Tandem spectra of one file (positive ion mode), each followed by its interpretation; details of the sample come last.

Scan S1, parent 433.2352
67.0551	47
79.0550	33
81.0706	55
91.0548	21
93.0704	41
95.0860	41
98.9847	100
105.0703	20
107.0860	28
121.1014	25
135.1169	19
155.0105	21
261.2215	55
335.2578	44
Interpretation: Fragment formulas: 98.9847 H4O4P+, 81.0706 C6H9+. Ion C21H38O7P+, likely [M+H]+ of C21H37O7P; structure open. Likely class: Glycerophospholipids. Estimated probability 0.92. CE 27.5.

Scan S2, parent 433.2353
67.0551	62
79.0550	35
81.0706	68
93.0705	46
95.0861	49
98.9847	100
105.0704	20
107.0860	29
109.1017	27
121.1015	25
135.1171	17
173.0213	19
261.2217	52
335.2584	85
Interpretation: Ion C21H38O7P+, likely [M+H]+ of C21H37O7P; structure open. Likely class: Glycerophospholipids. Estimated probability 0.92. CE 27.5.

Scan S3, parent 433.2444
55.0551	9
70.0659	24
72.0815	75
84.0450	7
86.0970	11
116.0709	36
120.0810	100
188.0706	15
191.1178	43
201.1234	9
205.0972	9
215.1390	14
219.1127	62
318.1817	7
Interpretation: Fragment formulas: 219.1127 C12H15N2O2+, 191.1178 C11H15N2O+, 120.0810 C8H10N+, 116.0709 C5H10NO2+, 72.0815 C4H10N+, 70.0659 C4H8N+. Ion C22H33N4O5+, likely [M+H]+ of C22H32N4O5; structure open. Estimated probability 0.97. CE 27.5.
Chance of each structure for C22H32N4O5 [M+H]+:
CC(NC(=O)C(N)Cc1ccccc1)C(=O)NC(C(=O)N1CCCC1C(=O)O)C(C)C (in silico), p=14%
CC(N)C(=O)NC(Cc1ccccc1)C(=O)NC(C(=O)N1CCCC1C(=O)O)C(C)C (in silico), p=3%
other, p=83%

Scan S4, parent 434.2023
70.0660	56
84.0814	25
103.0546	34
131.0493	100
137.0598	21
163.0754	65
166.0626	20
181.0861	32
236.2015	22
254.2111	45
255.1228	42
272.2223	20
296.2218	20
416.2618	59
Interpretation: Composition C19H32NO10+; not identified further. Estimated probability 1.00. CE 27.5.

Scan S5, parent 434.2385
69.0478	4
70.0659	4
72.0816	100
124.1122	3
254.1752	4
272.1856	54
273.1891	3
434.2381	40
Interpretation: No annotation. CE 27.5.
